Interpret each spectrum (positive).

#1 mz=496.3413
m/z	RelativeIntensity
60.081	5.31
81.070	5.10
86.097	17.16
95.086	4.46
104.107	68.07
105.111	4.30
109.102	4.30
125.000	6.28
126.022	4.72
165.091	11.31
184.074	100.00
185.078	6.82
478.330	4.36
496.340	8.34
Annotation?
Level 3: LPC 16:0 | C24H50NO7P | [M+H]+. Branching and the place of the chain on the backbone are not determined. Retention time: 4.6 min.
Assigned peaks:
496.340 = precursor
478.330 = C24H49NO6P+ (H2O lost)
184.074 = C5H15NO4P+
165.091 = C10H13O2+
125.000 = C2H6O4P+
109.102 = C8H13+
104.107 = C5H14NO+
95.086 = C7H11+
86.097 = C5H12N+
81.070 = C6H9+
60.081 = C3H10N+

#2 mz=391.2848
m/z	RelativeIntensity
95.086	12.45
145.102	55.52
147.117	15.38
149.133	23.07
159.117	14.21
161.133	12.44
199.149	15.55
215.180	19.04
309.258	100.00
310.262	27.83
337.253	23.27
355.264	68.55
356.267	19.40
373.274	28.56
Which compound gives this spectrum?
[M+H]+, C24H38O4, CC(CCC(=O)O)C1CCC2C3CCC4CC(O)CCC4(C)C3CC(=O)C12C, 12-Ketolithocholic acid [level 2]. Retention time: 4.9 min.
Assigned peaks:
373.274 = C24H37O3+ (H2O lost)
355.264 = C24H35O2+ (2 H2O lost)
337.253 = C24H33O+ (3 H2O lost)
309.258 = C23H33+ (CH6O4 lost)
215.180 = C16H23+ (C8H16O4 lost)
199.149 = C15H19+ (C9H20O4 lost)
161.133 = C12H17+
159.117 = C12H15+
149.133 = C11H17+
147.117 = C11H15+
145.102 = C11H13+
95.086 = C7H11+

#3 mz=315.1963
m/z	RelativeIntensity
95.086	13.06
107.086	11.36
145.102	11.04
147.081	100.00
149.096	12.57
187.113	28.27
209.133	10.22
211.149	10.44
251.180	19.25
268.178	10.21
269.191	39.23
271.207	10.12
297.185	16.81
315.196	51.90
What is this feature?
The ion is C20H27O3+. Retention time: 4.2 min.
Assigned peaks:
315.196 = precursor
297.185 = C20H25O2+ (H2O lost)
271.207 = C19H27O+ (CO2 lost)
269.191 = C19H25O+ (CH2O2 lost)
251.180 = C19H23+ (CH2O2 + H2O lost)
211.149 = C16H19+ (C4H8O3 lost)
209.133 = C16H17+ (C4H10O3 lost)
187.113 = C13H15O+ (C7H12O2 lost)
149.096 = C10H13O+ (C10H14O2 lost)
147.081 = C10H11O+ (C10H16O2 lost)
145.102 = C11H13+ (C9H14O3 lost)
107.086 = C8H11+
95.086 = C7H11+

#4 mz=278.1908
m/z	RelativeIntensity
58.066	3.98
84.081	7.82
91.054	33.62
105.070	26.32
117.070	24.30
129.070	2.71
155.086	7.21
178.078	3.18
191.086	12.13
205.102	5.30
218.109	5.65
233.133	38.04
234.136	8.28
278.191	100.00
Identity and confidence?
C20H23N, seen as [M+H]+. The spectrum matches Amitriptyline, CN(C)CCC=C1c2ccccc2CCc2ccccc21 (MSI level 2). Retention time: 4.3 min.
Assigned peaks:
278.191 = precursor
233.133 = C18H17+ (C2H7N lost)
218.109 = C17H14+•
205.102 = C16H13+ (*C=C1c2ccccc2CCc2ccccc21)
191.086 = C15H11+ (C5H13N lost)
155.086 = C12H11+ (C8H13N lost)
129.070 = C10H9+ (C10H15N lost)
117.070 = C9H9+ (C11H15N lost)
105.070 = C8H9+ (C12H15N lost)
91.054 = C7H7+ benzyl/tropylium
84.081 = C5H10N+ (C15H14 lost)
58.066 = C3H8N+ dimethyliminium

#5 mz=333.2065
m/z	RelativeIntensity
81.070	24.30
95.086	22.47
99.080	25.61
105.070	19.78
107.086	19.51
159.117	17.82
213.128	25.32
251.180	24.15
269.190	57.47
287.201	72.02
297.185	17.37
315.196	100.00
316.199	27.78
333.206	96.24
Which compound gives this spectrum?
C20H29O4+; most likely C20H28O4 as [M+H]+. No structure assigned. Retention time: 4.4 min.
Assigned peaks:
333.206 = precursor
315.196 = C20H27O3+ (H2O lost)
297.185 = C20H25O2+ (2 H2O lost)
287.201 = C19H27O2+ (CH2O2 lost)
269.190 = C19H25O+ (CH2O2 + H2O lost)
251.180 = C19H23+ (CH6O4 lost)
213.128 = C15H17O+ (C5H12O3 lost)
159.117 = C12H15+ (C8H14O4 lost)
107.086 = C8H11+
105.070 = C8H9+
99.080 = C6H11O+
95.086 = C7H11+
81.070 = C6H9+

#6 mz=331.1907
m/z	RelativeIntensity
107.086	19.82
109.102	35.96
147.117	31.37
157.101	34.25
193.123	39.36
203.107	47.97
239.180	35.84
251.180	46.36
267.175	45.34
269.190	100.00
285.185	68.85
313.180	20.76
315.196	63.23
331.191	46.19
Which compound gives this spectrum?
The ion is C20H27O4+. Likely class: Prenol lipids. Retention time: 4.0 min.
Assigned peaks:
331.191 = precursor
313.180 = C20H25O3+ (H2O lost)
285.185 = C19H25O2+ (CH2O2 lost)
269.190 = C19H25O+ (CH2O3 lost)
267.175 = C19H23O+ (CH2O2 + H2O lost)
251.180 = C19H23+ (CH4O4 lost)
239.180 = C18H23+ (C2H4O4 lost)
203.107 = C13H15O2+ (C7H12O2 lost)
193.123 = C12H17O2+ (C8H10O2 lost)
157.101 = C12H13+ (C8H14O4 lost)
147.117 = C11H15+ (C9H12O4 lost)
109.102 = C8H13+
107.086 = C8H11+

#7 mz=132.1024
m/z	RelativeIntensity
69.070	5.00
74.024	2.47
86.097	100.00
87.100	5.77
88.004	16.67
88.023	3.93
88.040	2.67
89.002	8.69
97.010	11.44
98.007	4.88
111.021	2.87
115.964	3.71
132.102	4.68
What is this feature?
C6H14NO2+; most likely C6H13NO2 as [M+H]+. No structure assigned. Retention time: 3.9 min.
Candidates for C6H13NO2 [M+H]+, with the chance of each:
Leucine, CC(C)CC(N)C(=O)O 0.13
Isoleucine, CCC(C)C(N)C(=O)O 0.06
Norleucine, CCCCC(N)C(=O)O 0.04
something else 0.77
Assigned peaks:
132.102 = precursor
86.097 = C5H12N+ (CH2O2 lost)
69.070 = C5H9+ (CH5NO2 lost)

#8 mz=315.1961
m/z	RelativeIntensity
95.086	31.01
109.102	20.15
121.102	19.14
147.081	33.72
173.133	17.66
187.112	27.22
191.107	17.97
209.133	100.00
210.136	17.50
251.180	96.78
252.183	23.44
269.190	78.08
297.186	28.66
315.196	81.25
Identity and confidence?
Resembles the [M+H-H2O]+ spectrum of 7-hydroxy-1,4a-dimethyl-9-oxo-7-propan-2-yl-2,3,4,4b,5,6,10,10a-octahydrophenanthrene-1-carboxylic acid (CC(C)C1(O)C=C2C(=O)CC3C(C)(C(=O)O)CCCC3(C)C2CC1, m/z 317.2111); the precursor differs by -H2. That gives C20H27O3+. The scaffold is a hypothesis. Retention time: 3.8 min.
Assigned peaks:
315.196 = precursor
297.186 = C20H25O2+ (H2O lost)
269.190 = C19H25O+ (CH2O2 lost)
251.180 = C19H23+ (CH2O2 + H2O lost)
209.133 = C16H17+ (C4H10O3 lost)
187.112 = C13H15O+ (C7H12O2 lost)
173.133 = C13H17+ (C7H10O3 lost)
147.081 = C10H11O+ (C10H16O2 lost)
121.102 = C9H13+ (C11H14O3 lost)
109.102 = C8H13+
95.086 = C7H11+

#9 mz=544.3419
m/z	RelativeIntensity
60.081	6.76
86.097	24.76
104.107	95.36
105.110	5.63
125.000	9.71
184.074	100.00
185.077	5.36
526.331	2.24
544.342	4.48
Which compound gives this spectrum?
[M+H]+ of LPC 20:4, C28H50NO7P (rule-based lipid annotation). The chain is known only by its carbons and double bonds. Retention time: 5.0 min.
Assigned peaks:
544.342 = precursor
184.074 = C5H15NO4P+
125.000 = C2H6O4P+
104.107 = C5H14NO+
86.097 = C5H12N+
60.081 = C3H10N+

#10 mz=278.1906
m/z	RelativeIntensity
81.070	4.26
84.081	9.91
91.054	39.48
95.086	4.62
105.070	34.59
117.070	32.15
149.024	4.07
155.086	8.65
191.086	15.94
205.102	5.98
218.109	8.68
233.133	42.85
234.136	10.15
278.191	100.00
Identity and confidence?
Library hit: Amitriptyline; C20H23N; [M+H]+; CN(C)CCC=C1c2ccccc2CCc2ccccc21. No standard was run, so an isomer is possible. Retention time: 4.8 min.
Assigned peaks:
278.191 = precursor
233.133 = C18H17+ (C2H7N lost)
218.109 = C17H14+•
205.102 = C16H13+ (*C=C1c2ccccc2CCc2ccccc21)
191.086 = C15H11+ (C5H13N lost)
155.086 = C12H11+ (C8H13N lost)
117.070 = C9H9+ (C11H15N lost)
105.070 = C8H9+ (C12H15N lost)
91.054 = C7H7+ benzyl/tropylium
84.081 = C5H10N+ (C15H14 lost)

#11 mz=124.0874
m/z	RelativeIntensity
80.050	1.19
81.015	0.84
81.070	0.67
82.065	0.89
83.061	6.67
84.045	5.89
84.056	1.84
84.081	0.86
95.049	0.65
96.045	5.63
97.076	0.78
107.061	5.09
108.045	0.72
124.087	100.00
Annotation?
The ion is C6H10N3+. Retention time: 5.0 min.
Assigned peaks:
124.087 = precursor
107.061 = C6H7N2+ (NH3 lost)
97.076 = C5H9N2+ (HCN lost)
84.081 = C5H10N+ (CN2 lost)
84.056 = C3H6N3+ (C3H4 lost)
83.061 = C4H7N2+ (C2H3N lost)
82.065 = C5H8N+ (CH2N2 lost)
80.050 = C5H6N+ (CH4N2 lost)

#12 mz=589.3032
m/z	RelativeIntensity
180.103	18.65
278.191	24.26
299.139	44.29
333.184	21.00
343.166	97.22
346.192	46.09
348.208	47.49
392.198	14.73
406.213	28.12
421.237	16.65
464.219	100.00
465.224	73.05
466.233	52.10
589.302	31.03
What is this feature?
C33H41N4O6+; most likely C33H40N4O6 as [M+H]+. No structure assigned. Retention time: 3.9 min.
Candidates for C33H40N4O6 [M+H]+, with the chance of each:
C=CC1=C(C)C(CC2=NC(=Cc3[nH]c(CC4NC(=O)C(C)=C4CC)c(C)c3CCC(=O)O)C(CCC(=O)O)=C2C)NC1=O 0.50
something else 0.50
Assigned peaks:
589.302 = precursor
466.233 = C26H32N3O5+ (C7H9NO lost)
464.219 = C26H30N3O5+ (C7H11NO lost)
406.213 = C24H28N3O3+ (C9H13NO3 lost)
392.198 = C23H26N3O3+ (C10H15NO3 lost)
348.208 = C22H26N3O+
346.192 = C22H24N3O+
343.166 = C19H23N2O4+
333.184 = C21H23N3O+•
299.139 = C17H19N2O3+
278.191 = C20H24N+
180.103 = C10H14NO2+

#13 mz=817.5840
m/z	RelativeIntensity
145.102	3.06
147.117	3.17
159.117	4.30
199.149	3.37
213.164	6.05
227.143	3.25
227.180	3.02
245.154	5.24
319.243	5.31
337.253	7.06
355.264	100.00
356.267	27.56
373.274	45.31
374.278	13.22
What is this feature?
The ion is C48H81O10+. Retention time: 4.3 min.
Candidates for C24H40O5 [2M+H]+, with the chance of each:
cholic acid, CC(CCC(=O)O)C1CCC2C3C(O)CC4CC(O)CCC4(C)C3CC(O)C12C 0.30
something else 0.70
Assigned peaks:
373.274 = C24H37O3+
355.264 = C24H35O2+
337.253 = C24H33O+
319.243 = C24H31+
245.154 = C16H21O2+
213.164 = C16H21+
159.117 = C12H15+

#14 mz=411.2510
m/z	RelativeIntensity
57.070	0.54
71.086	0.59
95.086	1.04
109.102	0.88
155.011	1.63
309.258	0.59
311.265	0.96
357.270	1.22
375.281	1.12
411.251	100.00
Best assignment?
C24H36NaO4+; most likely C24H36O4 as [M+Na]+. No structure assigned. This ion alone may not settle the call. Retention time: 4.8 min.
Assigned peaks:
411.251 = precursor
309.258 = C23H33+ (CH3NaO4 lost)
109.102 = C8H13+
95.086 = C7H11+
71.086 = C5H11+
57.070 = C4H9+

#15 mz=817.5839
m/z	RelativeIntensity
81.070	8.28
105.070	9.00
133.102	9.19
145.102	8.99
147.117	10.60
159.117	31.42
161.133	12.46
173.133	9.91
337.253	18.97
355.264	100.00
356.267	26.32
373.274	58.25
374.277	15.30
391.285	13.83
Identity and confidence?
The ion is C48H81O10+. Retention time: 4.0 min.
Candidates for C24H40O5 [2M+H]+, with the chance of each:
Muricholic acid, CC(CCC(=O)O)C1CCC2C3C(O)C(O)C4CC(O)CCC4(C)C3CCC12C 0.30
something else 0.70
Assigned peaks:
391.285 = C24H39O4+
373.274 = C24H37O3+
355.264 = C24H35O2+
337.253 = C24H33O+
173.133 = C13H17+
161.133 = C12H17+
159.117 = C12H15+
147.117 = C11H15+
145.102 = C11H13+
133.102 = C10H13+
105.070 = C8H9+
81.070 = C6H9+

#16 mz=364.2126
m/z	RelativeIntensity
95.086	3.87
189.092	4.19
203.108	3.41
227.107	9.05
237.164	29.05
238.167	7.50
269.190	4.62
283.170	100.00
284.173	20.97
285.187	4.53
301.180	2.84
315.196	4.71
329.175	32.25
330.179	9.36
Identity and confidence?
C20H30NO5+; most likely C20H26O5 as [M+NH4]+. No structure assigned. Retention time: 4.0 min.
Candidates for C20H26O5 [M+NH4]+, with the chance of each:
CC(C(=O)O)c1ccc2c(c1)C(O)CC1C(C)(C(=O)O)CCCC21C (in silico) 0.08
CC(CO)c1ccc2c(c1)C(=O)CC1C(C)(C(=O)O)CCC(O)C21C 0.05
something else 0.87
Assigned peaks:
329.175 = C20H25O4+ (H2O + NH3 lost)
283.170 = C19H23O2+ (CH7NO3 lost)
269.190 = C19H25O+ (CH5NO4 lost)
237.164 = C18H21+ (C2H9NO5 lost)
189.092 = C12H13O2+ (C8H17NO3 lost)

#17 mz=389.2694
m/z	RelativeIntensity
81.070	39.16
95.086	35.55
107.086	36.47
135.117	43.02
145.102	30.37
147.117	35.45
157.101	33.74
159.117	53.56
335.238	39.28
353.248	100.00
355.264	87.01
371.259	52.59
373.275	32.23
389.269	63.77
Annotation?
The ion is C24H37O4+. Retention time: 4.3 min.
Assigned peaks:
389.269 = precursor
371.259 = C24H35O3+ (H2O lost)
353.248 = C24H33O2+ (2 H2O lost)
335.238 = C24H31O+ (3 H2O lost)
159.117 = C12H15+
157.101 = C12H13+
147.117 = C11H15+
145.102 = C11H13+
135.117 = C10H15+
107.086 = C8H11+
95.086 = C7H11+
81.070 = C6H9+

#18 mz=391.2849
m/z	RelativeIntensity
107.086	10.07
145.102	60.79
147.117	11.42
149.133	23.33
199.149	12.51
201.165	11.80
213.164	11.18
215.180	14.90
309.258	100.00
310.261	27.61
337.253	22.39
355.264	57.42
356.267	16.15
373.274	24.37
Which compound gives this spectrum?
12-Ketolithocholic acid, C24H38O4, [M+H]+, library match (level 2). SMILES CC(CCC(=O)O)C1CCC2C3CCC4CC(O)CCC4(C)C3CC(=O)C12C. Retention time: 4.7 min.
Assigned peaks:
373.274 = C24H37O3+ (H2O lost)
355.264 = C24H35O2+ (2 H2O lost)
337.253 = C24H33O+ (3 H2O lost)
309.258 = C23H33+ (CH6O4 lost)
215.180 = C16H23+ (C8H16O4 lost)
213.164 = C16H21+ (C8H18O4 lost)
201.165 = C15H21+ (C9H18O4 lost)
199.149 = C15H19+ (C9H20O4 lost)
149.133 = C11H17+
147.117 = C11H15+
145.102 = C11H13+
107.086 = C8H11+

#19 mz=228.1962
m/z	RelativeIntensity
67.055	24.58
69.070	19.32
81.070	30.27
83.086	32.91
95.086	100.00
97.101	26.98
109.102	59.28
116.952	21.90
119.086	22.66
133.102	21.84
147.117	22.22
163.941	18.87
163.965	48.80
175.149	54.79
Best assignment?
The ion is C13H26NO2+. Retention time: 4.2 min.
Assigned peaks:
175.149 = C13H19+ (2 H2O + NH3 lost)
147.117 = C11H15+ (C2H11NO2 lost)
133.102 = C10H13+ (C3H13NO2 lost)
119.086 = C9H11+ (C4H15NO2 lost)
109.102 = C8H13+ (C5H13NO2 lost)
97.101 = C7H13+ (C6H13NO2 lost)
95.086 = C7H11+ (C6H15NO2 lost)
83.086 = C6H11+ (C7H15NO2 lost)
81.070 = C6H9+ (C7H17NO2 lost)
69.070 = C5H9+ (C8H17NO2 lost)
67.055 = C5H7+ (C8H19NO2 lost)

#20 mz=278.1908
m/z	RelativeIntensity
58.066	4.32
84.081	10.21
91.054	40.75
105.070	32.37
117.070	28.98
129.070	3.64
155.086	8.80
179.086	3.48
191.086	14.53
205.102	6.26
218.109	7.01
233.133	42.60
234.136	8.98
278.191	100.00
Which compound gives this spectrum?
Neutral formula C20H23N ([M+H]+); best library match Amitriptyline, SMILES c12ccccc1C(=CCCN(C)C)c1ccccc1CC2. Retention time: 3.9 min.
Assigned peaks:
278.191 = precursor
233.133 = C18H17+ (C2H7N lost)
218.109 = C17H14+•
205.102 = C16H13+ (*C=C1c2ccccc2CCc2ccccc21)
191.086 = C15H11+ (C5H13N lost)
179.086 = C14H11+ (C6H13N lost)
155.086 = C12H11+ (C8H13N lost)
129.070 = C10H9+ (C10H15N lost)
117.070 = C9H9+ (C11H15N lost)
105.070 = C8H9+ (C12H15N lost)
91.054 = C7H7+ benzyl/tropylium
84.081 = C5H10N+ (C15H14 lost)
58.066 = C3H8N+ dimethyliminium

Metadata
Organism or sample type: Mus musculus
Acquired on: Q-Exactive
Study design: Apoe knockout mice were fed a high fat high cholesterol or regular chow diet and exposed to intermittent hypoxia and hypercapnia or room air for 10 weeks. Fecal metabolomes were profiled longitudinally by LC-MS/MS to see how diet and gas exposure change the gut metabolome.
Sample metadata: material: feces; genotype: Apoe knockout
Data set: ApoEKO IHC mousegut
